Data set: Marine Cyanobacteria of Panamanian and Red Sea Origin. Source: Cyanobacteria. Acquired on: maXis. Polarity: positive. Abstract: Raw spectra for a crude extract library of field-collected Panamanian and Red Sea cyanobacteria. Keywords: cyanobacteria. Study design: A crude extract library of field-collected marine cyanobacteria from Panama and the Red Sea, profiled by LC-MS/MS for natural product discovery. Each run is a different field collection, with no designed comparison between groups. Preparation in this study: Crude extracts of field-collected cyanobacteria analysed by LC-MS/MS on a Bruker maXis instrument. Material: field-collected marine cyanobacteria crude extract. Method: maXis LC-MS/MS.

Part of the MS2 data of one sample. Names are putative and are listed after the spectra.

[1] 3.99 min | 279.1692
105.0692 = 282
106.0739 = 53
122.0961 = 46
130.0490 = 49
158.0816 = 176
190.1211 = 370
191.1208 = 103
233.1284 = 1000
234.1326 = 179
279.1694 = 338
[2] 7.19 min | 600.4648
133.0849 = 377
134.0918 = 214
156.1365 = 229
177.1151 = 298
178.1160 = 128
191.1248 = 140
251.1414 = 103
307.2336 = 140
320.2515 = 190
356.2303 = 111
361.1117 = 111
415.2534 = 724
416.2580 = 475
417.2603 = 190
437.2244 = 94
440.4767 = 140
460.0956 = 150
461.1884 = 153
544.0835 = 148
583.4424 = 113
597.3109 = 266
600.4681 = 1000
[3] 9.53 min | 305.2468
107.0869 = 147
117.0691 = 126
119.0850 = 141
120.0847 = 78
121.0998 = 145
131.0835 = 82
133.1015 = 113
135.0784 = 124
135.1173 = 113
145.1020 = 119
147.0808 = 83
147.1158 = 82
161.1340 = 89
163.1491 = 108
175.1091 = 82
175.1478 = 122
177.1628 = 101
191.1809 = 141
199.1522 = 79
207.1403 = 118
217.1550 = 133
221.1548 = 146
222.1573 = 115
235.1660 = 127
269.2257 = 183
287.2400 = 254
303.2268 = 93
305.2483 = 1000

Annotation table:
1 (279.1692): Best structure, with high confidence: santacruzamate A, CCOC(=O)NCCCC(=O)NCCc1ccccc1 (C15H22N2O3, [M+H]+).
Possible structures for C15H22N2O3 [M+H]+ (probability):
- 90% santacruzamate A, CCOC(=O)NCCCC(=O)NCCc1ccccc1
- 10% something else
Peak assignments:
- 105.0692 C8H9+ (*CCc1ccccc1)
- 122.0961 C8H12N+ (*NCCc1ccccc1)
- 130.0490 C5H8NO3+
- 158.0816 C7H12NO3+ (*C(=O)CCCNC(=O)OCC)
- 190.1211 C12H16NO+ (*CCCC(=O)NCCc1ccccc1)
- 233.1284 C13H17N2O2+ loss of C2H6O
- 279.1694 precursor
2 (600.4648): Composition C30H66NO10+; not identified further.
Peak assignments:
- 133.0849 C6H13O3+
- 156.1365 C9H18NO+
- 251.1414 C18H19O+
- 356.2303 C15H34NO8+
- 415.2534 C18H39O10+
- 583.4424 C30H63O10+ loss of NH3
- 600.4681 precursor
3 (305.2468): Composition C20H33O2+; not identified further.
Peak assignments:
- 107.0869 C8H11+
- 117.0691 C9H9+
- 119.0850 C9H11+
- 121.0998 C9H13+
- 133.1015 C10H13+
- 135.1173 C10H15+
- 145.1020 C11H13+
- 147.0808 C10H11O+
- 147.1158 C11H15+
- 161.1340 C12H17+
- 163.1491 C12H19+
- 175.1478 C13H19+
- 177.1628 C13H21+
- 191.1809 C14H23+
- 207.1403 C13H19O2+ loss of C7H14
- 221.1548 C14H21O2+ loss of C6H12
- 269.2257 C20H29+ loss of 2 H2O
- 287.2400 C20H31O+ loss of H2O
- 305.2483 precursor
